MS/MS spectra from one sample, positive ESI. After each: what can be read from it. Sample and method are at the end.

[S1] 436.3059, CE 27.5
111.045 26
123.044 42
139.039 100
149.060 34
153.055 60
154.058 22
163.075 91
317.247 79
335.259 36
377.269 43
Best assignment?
Ion C25H42NO5+, likely [M+NH4]+ of C25H38O5; structure open. (p = 0.96).
Peaks: m/z 377.269 C23H37O4+ (loss of C2H5NO); m/z 335.259 C21H35O3+; m/z 317.247 C21H33O2+; m/z 163.075 C10H11O2+; m/z 153.055 C8H9O3+; m/z 149.060 C9H9O2+; m/z 139.039 C7H7O3+; m/z 123.044 C7H7O2+; m/z 111.045 C6H7O2+

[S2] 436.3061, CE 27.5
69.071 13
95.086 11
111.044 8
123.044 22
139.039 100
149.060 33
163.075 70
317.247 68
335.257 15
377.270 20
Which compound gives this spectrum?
Ion C25H42NO5+, likely [M+NH4]+ of C25H38O5; structure open. (p = 0.98).
Peaks: m/z 377.270 C23H37O4+ (loss of C2H5NO); m/z 317.247 C21H33O2+; m/z 163.075 C10H11O2+; m/z 149.060 C9H9O2+; m/z 139.039 C7H7O3+; m/z 123.044 C7H7O2+; m/z 111.044 C6H7O2+; m/z 95.086 C7H11+; m/z 69.071 C5H9+

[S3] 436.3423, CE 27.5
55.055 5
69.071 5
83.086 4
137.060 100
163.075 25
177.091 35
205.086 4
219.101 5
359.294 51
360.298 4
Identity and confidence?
Ion C26H46NO4+, likely [M+NH4]+ of C26H42O4; structure open. (p = 0.98).
Peaks: m/z 359.294 C24H39O2+ (loss of C2H7NO2); m/z 219.101 C13H15O3+; m/z 177.091 C11H13O2+; m/z 163.075 C10H11O2+; m/z 137.060 C8H9O2+; m/z 69.071 C5H9+; m/z 55.055 C4H7+

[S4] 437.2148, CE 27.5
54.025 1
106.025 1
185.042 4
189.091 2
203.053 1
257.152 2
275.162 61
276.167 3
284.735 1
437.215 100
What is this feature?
Ion C21H34NaO8+, likely [M+Na]+ of C21H34O8; structure open. (p = 0.97).
Peaks: m/z 437.215 C21H34NaO8+ (precursor); m/z 275.162 C15H24NaO3+; m/z 185.042 C6H10NaO5+

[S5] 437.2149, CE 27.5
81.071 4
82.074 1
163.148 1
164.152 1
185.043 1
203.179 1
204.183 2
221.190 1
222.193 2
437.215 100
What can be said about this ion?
Ion C21H34NaO8+, likely [M+Na]+ of C21H34O8; structure open. (p = 0.94).
Peaks: m/z 437.215 C21H34NaO8+ (precursor); m/z 221.190 C15H25O+; m/z 203.179 C15H23+; m/z 185.043 C6H10NaO5+; m/z 163.148 C12H19+; m/z 81.071 C6H9+

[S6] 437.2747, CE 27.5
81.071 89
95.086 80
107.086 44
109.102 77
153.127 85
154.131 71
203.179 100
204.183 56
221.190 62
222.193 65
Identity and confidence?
Ion C21H41O9+, likely [M+H]+ of C21H40O9; structure open. (p = 0.93).
Peaks: m/z 221.190 C15H25O+; m/z 203.179 C15H23+; m/z 153.127 C10H17O+; m/z 109.102 C8H13+; m/z 107.086 C8H11+; m/z 95.086 C7H11+; m/z 81.071 C6H9+

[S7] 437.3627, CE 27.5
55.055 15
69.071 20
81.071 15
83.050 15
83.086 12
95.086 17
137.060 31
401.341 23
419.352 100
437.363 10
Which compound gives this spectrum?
Ion formula C27H49O4+; adduct and structure open. (p = 0.99).
Peaks: m/z 437.363 C27H49O4+ (precursor); m/z 419.352 C27H47O3+ (loss of H2O); m/z 401.341 C27H45O2+ (loss of 2 H2O); m/z 137.060 C8H9O2+; m/z 95.086 C7H11+; m/z 83.086 C6H11+; m/z 83.050 C5H7O+; m/z 81.071 C6H9+; m/z 69.071 C5H9+; m/z 55.055 C4H7+

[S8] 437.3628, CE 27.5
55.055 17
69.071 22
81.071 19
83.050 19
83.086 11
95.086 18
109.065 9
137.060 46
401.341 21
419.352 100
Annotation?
Ion formula C27H49O4+; adduct and structure open. (p = 0.99).
Peaks: m/z 419.352 C27H47O3+ (loss of H2O); m/z 401.341 C27H45O2+ (loss of 2 H2O); m/z 137.060 C8H9O2+; m/z 109.065 C7H9O+; m/z 95.086 C7H11+; m/z 83.086 C6H11+; m/z 83.050 C5H7O+; m/z 81.071 C6H9+; m/z 69.071 C5H9+; m/z 55.055 C4H7+

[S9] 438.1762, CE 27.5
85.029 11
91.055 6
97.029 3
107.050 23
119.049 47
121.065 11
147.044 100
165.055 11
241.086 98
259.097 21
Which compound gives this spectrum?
Ion C21H28NO9+, likely [M+NH4]+ of C21H24O9; structure open. Likely class: Stilbenes. (p = 0.98).
Peaks: m/z 259.097 C15H15O4+; m/z 241.086 C15H13O3+; m/z 165.055 C9H9O3+; m/z 147.044 C9H7O2+; m/z 121.065 C8H9O+; m/z 119.049 C8H7O+; m/z 107.050 C7H7O+; m/z 91.055 C7H7+; m/z 85.029 C4H5O2+

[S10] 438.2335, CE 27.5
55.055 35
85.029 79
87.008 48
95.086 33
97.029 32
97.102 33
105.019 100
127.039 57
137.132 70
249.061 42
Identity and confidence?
Ion C19H36NO10+, likely [M+NH4]+ of C19H32O10; structure open. (p = 0.97).
Peaks: m/z 249.061 C9H13O8+; m/z 137.132 C10H17+; m/z 127.039 C6H7O3+; m/z 105.019 C3H5O4+; m/z 97.102 C7H13+; m/z 97.029 C5H5O2+; m/z 95.086 C7H11+; m/z 87.008 C3H3O3+; m/z 85.029 C4H5O2+; m/z 55.055 C4H7+

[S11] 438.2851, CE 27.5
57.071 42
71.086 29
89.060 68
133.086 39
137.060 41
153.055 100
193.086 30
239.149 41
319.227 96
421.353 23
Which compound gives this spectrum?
Ion C24H40NO6+, likely [M+NH4]+ of C24H36O6; structure open. (p = 0.99).
Peaks: m/z 319.227 C20H31O3+; m/z 239.149 C10H23O6+; m/z 193.086 C11H13O3+; m/z 153.055 C8H9O3+; m/z 137.060 C8H9O2+; m/z 71.086 C5H11+; m/z 57.071 C4H9+

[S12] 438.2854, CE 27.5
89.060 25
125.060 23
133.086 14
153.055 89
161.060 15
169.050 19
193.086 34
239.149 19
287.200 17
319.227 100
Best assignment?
Ion C24H40NO6+, likely [M+NH4]+ of C24H36O6; structure open. (p = 0.98).
Peaks: m/z 319.227 C20H31O3+; m/z 287.200 C19H27O2+; m/z 239.149 C10H23O6+; m/z 193.086 C11H13O3+; m/z 169.050 C8H9O4+; m/z 161.060 C10H9O2+; m/z 153.055 C8H9O3+; m/z 125.060 C7H9O2+

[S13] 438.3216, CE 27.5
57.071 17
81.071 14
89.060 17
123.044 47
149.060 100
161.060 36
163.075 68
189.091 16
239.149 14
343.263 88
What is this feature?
Ion C25H44NO5+, likely [M+NH4]+ of C25H40O5; structure open. (p = 0.99).
Peaks: m/z 343.263 C23H35O2+ (loss of C2H9NO3); m/z 189.091 C12H13O2+; m/z 163.075 C10H11O2+; m/z 161.060 C10H9O2+; m/z 149.060 C9H9O2+; m/z 123.044 C7H7O2+; m/z 81.071 C6H9+; m/z 57.071 C4H9+

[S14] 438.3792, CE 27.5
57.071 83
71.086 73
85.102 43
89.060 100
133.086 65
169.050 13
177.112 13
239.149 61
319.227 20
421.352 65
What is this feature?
Ion C23H52NO6+, likely [M+NH4]+ of C23H48O6; structure open. Likely class: Organooxygen compounds. (p = 0.97).
Chance of each structure for C23H48O6 [M+NH4]+: 2-[2-[2-[2-(2-tridecoxyethoxy)ethoxy]ethoxy]ethoxy]ethanol, CCCCCCCCCCCCCOCCOCCOCCOCCOCCO, p=0.30; none of these, p=0.70
Peaks: m/z 421.352 C23H49O6+ (loss of NH3); m/z 239.149 C10H23O6+; m/z 85.102 C6H13+; m/z 71.086 C5H11+; m/z 57.071 C4H9+

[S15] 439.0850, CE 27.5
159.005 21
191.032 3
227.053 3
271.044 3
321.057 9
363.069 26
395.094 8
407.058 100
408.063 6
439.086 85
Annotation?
Ion C17H20NaO12+, likely [M+Na]+ of C17H20O12; structure open. Likely class: Organooxygen compounds. (p = 0.98).
Chance of each structure for C17H20O12 [M+Na]+: COC(=O)c1c(O)cccc1OC1OC(COC(=O)CC(=O)O)C(O)C(O)C1O (in silico), p=0.08; COC(=O)c1ccc(OC2OC(COC(=O)CC(=O)O)C(O)C(O)C2O)cc1O (in silico), p=0.03; none of these, p=0.89
Peaks: m/z 439.086 C17H20NaO12+ (precursor); m/z 407.058 C16H16NaO11+ (loss of CH4O); m/z 395.094 C16H20NaO10+ (loss of CO2); m/z 363.069 C15H16NaO9+ (loss of C2H4O3); m/z 321.057 C13H14NaO8+; m/z 159.005 C7H4NaO3+

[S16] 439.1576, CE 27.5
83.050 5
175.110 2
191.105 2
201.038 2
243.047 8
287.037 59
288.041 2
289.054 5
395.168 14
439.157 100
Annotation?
Ion C19H28NaO10+, likely [M+Na]+ of C19H28O10; structure open. (p = 0.94).
Peaks: m/z 439.157 C19H28NaO10+ (precursor); m/z 395.168 C18H28NaO8+ (loss of CO2); m/z 289.054 C9H14NaO9+; m/z 287.037 C9H12NaO9+; m/z 243.047 C8H12NaO7+; m/z 83.050 C5H7O+

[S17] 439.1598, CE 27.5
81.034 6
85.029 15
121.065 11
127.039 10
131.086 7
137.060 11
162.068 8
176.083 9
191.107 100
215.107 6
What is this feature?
Ion C21H27O10+, likely [M+H]+ of C21H26O10; structure open. (p = 0.94).
Peaks: m/z 215.107 C14H15O2+; m/z 191.107 C12H15O2+; m/z 137.060 C8H9O2+; m/z 131.086 C10H11+; m/z 127.039 C6H7O3+; m/z 121.065 C8H9O+; m/z 85.029 C4H5O2+; m/z 81.034 C5H5O+

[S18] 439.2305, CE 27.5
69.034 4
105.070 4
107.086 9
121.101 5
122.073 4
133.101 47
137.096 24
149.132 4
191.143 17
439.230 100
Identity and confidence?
Ion C21H36NaO8+, likely [M+Na]+ of C21H36O8; structure open. (p = 0.91).
Peaks: m/z 439.230 C21H36NaO8+ (precursor); m/z 191.143 C13H19O+; m/z 149.132 C11H17+; m/z 137.096 C9H13O+; m/z 133.101 C10H13+; m/z 121.101 C9H13+; m/z 107.086 C8H11+; m/z 105.070 C8H9+; m/z 69.034 C4H5O+

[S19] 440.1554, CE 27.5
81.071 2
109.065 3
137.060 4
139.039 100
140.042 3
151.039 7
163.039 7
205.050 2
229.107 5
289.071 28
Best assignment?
Ion C20H26NO10+, likely [M+NH4]+ of C20H22O10; structure open. Likely class: Flavonoids. (p = 0.95).
Peaks: m/z 289.071 C15H13O6+; m/z 229.107 C11H17O5+; m/z 163.039 C9H7O3+; m/z 151.039 C8H7O3+; m/z 139.039 C7H7O3+

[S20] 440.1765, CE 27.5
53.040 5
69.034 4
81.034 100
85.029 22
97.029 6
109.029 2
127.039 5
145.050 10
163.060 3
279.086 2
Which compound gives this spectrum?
Ion C17H30NO12+, likely [M+NH4]+ of C17H26O12; structure open. Likely class: Organooxygen compounds. (p = 0.99).
Peaks: m/z 145.050 C6H9O4+; m/z 127.039 C6H7O3+; m/z 97.029 C5H5O2+; m/z 85.029 C4H5O2+; m/z 81.034 C5H5O+; m/z 69.034 C4H5O+; m/z 53.040 C4H5+

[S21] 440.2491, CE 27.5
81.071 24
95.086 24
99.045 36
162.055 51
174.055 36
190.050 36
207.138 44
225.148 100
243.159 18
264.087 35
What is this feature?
Ion formula C19H38NO10+; adduct and structure open. (p = 0.99).
Peaks: m/z 243.159 C13H23O4+; m/z 225.148 C13H21O3+; m/z 207.138 C13H19O2+; m/z 190.050 C10H8NO3+; m/z 174.055 C10H8NO2+; m/z 162.055 C9H8NO2+; m/z 99.045 C5H7O2+; m/z 95.086 C7H11+; m/z 81.071 C6H9+

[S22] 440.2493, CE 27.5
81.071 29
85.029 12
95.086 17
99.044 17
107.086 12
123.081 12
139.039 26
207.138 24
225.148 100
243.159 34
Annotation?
Ion C19H38NO10+, likely [M+NH4]+ of C19H34O10; structure open. (p = 0.97).
Peaks: m/z 243.159 C13H23O4+; m/z 225.148 C13H21O3+; m/z 207.138 C13H19O2+; m/z 139.039 C7H7O3+; m/z 123.081 C8H11O+; m/z 107.086 C8H11+; m/z 99.044 C5H7O2+; m/z 95.086 C7H11+; m/z 85.029 C4H5O2+; m/z 81.071 C6H9+

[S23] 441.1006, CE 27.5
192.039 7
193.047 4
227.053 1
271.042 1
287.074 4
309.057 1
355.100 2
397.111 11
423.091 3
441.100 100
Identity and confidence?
Ion C17H22NaO12+, likely [M+Na]+ of C17H22O12; structure open. (p = 0.96).
Chance of each structure for C17H22O12 [M+Na]+: COc1cc(O)cc(OC)c1OC1OC(COC(=O)CC(=O)O)C(O)C(O)C1O (in silico), p=0.13; COc1cc(OC2OC(COC(=O)CC(=O)O)C(O)C(O)C2O)cc(OC)c1O (in silico), p=0.11; none of these, p=0.76
Peaks: m/z 441.100 C17H22NaO12+ (precursor); m/z 423.091 C17H20NaO11+ (loss of H2O); m/z 397.111 C16H22NaO10+ (loss of CO2); m/z 355.100 C14H20NaO9+ (loss of C3H2O3); m/z 287.074 C10H16NaO8+; m/z 227.053 C8H12NaO6+; m/z 193.047 C8H10NaO4+; m/z 192.039 C8H9NaO4+•

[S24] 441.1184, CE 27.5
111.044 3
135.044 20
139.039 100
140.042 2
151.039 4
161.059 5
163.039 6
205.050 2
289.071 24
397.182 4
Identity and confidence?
Unknown.

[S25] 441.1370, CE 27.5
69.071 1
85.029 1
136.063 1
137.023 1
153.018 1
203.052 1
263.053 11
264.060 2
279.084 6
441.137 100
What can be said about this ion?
Ion C18H26NaO11+, likely [M+Na]+ of C18H26O11; structure open. (p = 0.97).
Peaks: m/z 441.137 C18H26NaO11+ (precursor); m/z 279.084 C12H16NaO6+; m/z 263.053 C11H12NaO6+; m/z 203.052 C6H12NaO6+; m/z 153.018 C7H5O4+; m/z 137.023 C7H5O3+; m/z 85.029 C4H5O2+; m/z 69.071 C5H9+

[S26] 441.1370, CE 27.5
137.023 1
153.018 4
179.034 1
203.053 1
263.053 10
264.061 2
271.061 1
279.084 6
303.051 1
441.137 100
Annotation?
Ion C18H26NaO11+, likely [M+Na]+ of C18H26O11; structure open. (p = 0.95).
Peaks: m/z 441.137 C18H26NaO11+ (precursor); m/z 279.084 C12H16NaO6+; m/z 271.061 C15H11O5+; m/z 264.061 C11H13NaO6+•; m/z 263.053 C11H12NaO6+; m/z 203.053 C6H12NaO6+; m/z 179.034 C9H7O4+; m/z 153.018 C7H5O4+; m/z 137.023 C7H5O3+

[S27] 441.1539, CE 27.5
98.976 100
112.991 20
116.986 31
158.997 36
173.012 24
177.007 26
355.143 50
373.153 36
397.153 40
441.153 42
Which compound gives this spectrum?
No annotation.

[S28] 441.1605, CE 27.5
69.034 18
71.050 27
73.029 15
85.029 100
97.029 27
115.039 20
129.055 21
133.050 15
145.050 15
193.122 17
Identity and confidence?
Ion formula C17H29O13+; adduct and structure open. Likely class: Organooxygen compounds. (p = 0.98).
Peaks: m/z 193.122 C12H17O2+; m/z 145.050 C6H9O4+; m/z 133.050 C5H9O4+; m/z 129.055 C6H9O3+; m/z 115.039 C5H7O3+; m/z 97.029 C5H5O2+; m/z 85.029 C4H5O2+; m/z 73.029 C3H5O2+; m/z 71.050 C4H7O+; m/z 69.034 C4H5O+

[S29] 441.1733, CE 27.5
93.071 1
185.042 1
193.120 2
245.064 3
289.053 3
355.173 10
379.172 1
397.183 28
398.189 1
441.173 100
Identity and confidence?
Ion C19H30NaO10+, likely [M+Na]+ of C19H30O10; structure open. (p = 0.98).
Peaks: m/z 441.173 C19H30NaO10+ (precursor); m/z 397.183 C18H30NaO8+ (loss of CO2); m/z 355.173 C16H28NaO7+ (loss of C3H2O3); m/z 289.053 C9H14NaO9+; m/z 245.064 C8H14NaO7+; m/z 193.120 C10H18NaO2+

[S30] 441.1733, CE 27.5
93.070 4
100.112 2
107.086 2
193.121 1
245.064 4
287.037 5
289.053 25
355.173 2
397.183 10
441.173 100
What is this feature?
Ion C19H30NaO10+, likely [M+Na]+ of C19H30O10; structure open. (p = 0.97).
Chance of each structure for C19H30O10 [M+Na]+: CC(C)C1=CC(OC2OC(COC(=O)CC(=O)O)C(O)C(O)C2O)C(C)(O)CC1, p=0.17; C=CC(C)(O)CCC=C(C)COC1OC(COC(=O)CC(=O)O)C(O)C(O)C1O (in silico), p=0.05; none of these, p=0.78
Peaks: m/z 441.173 C19H30NaO10+ (precursor); m/z 397.183 C18H30NaO8+ (loss of CO2); m/z 355.173 C16H28NaO7+ (loss of C3H2O3); m/z 289.053 C9H14NaO9+; m/z 287.037 C9H12NaO9+; m/z 245.064 C8H14NaO7+; m/z 193.121 C10H18NaO2+; m/z 107.086 C8H11+; m/z 93.070 C7H9+

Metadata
Organism listed for the study: Ardisia japonica
Acquired on: Q Exactive
Project: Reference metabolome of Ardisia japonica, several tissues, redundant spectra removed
